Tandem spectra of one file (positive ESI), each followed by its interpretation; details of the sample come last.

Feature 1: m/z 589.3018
299.141 27
300.147 5
301.154 2
346.196 2
348.210 6 C22H26N3O+
349.215 2
392.201 4
406.212 5
407.209 2
421.233 5
464.218 20 C26H30N3O5+
465.226 20 C30H29N2O3+
466.166 2
466.235 100 C26H32N3O5+
467.237 20
468.238 2
558.012 2
589.301 5
Interpretation: C33H41N4O6+; most likely C33H40N4O6 as [M+H]+. No structure assigned. Class: Tetrapyrroles and derivatives. Estimated probability 0.98. Retention time: 278 s.
Structure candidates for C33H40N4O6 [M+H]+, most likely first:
- CC=C1C(=CC2=NC(=Cc3[nH]c(CC4NC(=O)C(CC)=C4C)c(C)c3CCC(=O)O)C(CCC(=O)O)=C2C)NC(=O)C1C (in silico), p=0.12
- none of these, p=0.88

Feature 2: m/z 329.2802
102.058 2
133.102 2 C10H13+
135.117 2 C10H15+
173.130 2 C8H17N2O2+
234.224 13 C16H28N+ loss of C2H9NO3
239.061 2
239.249 3 C15H31N2+ loss of C3H6O3
251.248 2
252.234 14 C16H30NO+ loss of C2H7NO2
253.233 3 C15H29N2O+ loss of C3H8O2
276.234 4 C18H30NO+ loss of 2 H2O + NH3
281.261 6 C17H33N2O+ loss of CH4O2
287.276 2
293.259 6 C18H33N2O+ loss of 2 H2O
294.246 8 C18H32NO2+ loss of H2O + NH3
311.270 22 C18H35N2O2+ loss of H2O
312.274 8
329.281 100 precursor
Interpretation: Composition C18H37N2O3+; not identified further. Estimated probability 1.00. Retention time: 185 s.

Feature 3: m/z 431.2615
109.103 1 C8H13+
119.088 1 C9H11+
319.145 1
373.259 16
374.263 4
431.263 100 precursor
Interpretation: C20H40NaO8+; most likely C20H40O8 as [M+Na]+. No structure assigned. Class: Carboxylic acids and derivatives. Estimated probability 0.94. Retention time: 348 s.
Structure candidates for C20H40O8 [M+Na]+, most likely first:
- CCCCCCCCOCCOCCOCCOCCOCCOCC(=O)O, p=0.46
- none of these, p=0.54

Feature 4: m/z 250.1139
134.048 40 C5H4N5+
135.053 5
151.076 4
165.026 20 C6H5N4S+ loss of C5H11N
167.030 6
172.028 4
182.052 100 C6H8N5S+ loss of C5H8
183.053 15
193.016 4
194.050 4
250.114 5 precursor
Interpretation: C11H16N5S+; most likely C11H15N5S as [M+H]+. No structure assigned. Class: Imidazopyrimidines. Estimated probability 0.98. Retention time: 269 s.
Structure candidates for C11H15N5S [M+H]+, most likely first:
- N-(3-methylbut-2-enyl)-2-methylsulfanyl-7H-purin-6-amine, CSc1nc(NCC=C(C)C)c2[nH]cnc2n1, p=0.34
- none of these, p=0.66

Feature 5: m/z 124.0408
68.054 3
78.036 53 C5H4N+ loss of CH2O2
79.043 8
80.052 50 C5H6N+ loss of CO2
81.056 6
96.048 28
103.013 3
106.031 5 C6H4NO+ loss of H2O
122.026 3
124.042 100 precursor
Interpretation: C6H6NO2+; most likely C6H5NO2 as [M+H]+. No structure assigned. Class: Pyridines and derivatives. Estimated probability 0.82. Retention time: 19 s.
Structure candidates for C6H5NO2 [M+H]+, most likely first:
- nicotinic acid, O=C(O)c1cccnc1, p=0.49
- Isonicotinic acid, O=C(O)c1ccncc1, p=0.08
- none of these, p=0.43

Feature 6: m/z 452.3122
84.083 3
95.061 3 C5H7N2+
107.086 3
110.073 36 C5H8N3+
111.074 4
112.089 7 C5H10N3+
156.078 25 C6H10N3O2+
157.080 3
159.123 3
406.306 26 C23H40N3O3+ loss of CH2O2
407.312 11
408.322 8
450.277 3
452.311 100
Interpretation: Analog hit: *NC(Cc1ncc[nH]1)C(=O)O with * = one 18:2 acyl chain | [M+H]+ | delta +34.0055 | +H2O2. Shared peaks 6, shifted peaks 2. Ion C24H42N3O5+, neutral C24H41N3O5. The formula is firmer than the structure. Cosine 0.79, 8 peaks. Retention time: 257 s.

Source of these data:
Species: Mus musculus
Instrument: maXis
Material: feces
Genotype: TH-Cre
Treatment: control virus (no DREADD) with C21
Time: day 1 of C21
Keywords: mouse, enteric nervous system
MassIVE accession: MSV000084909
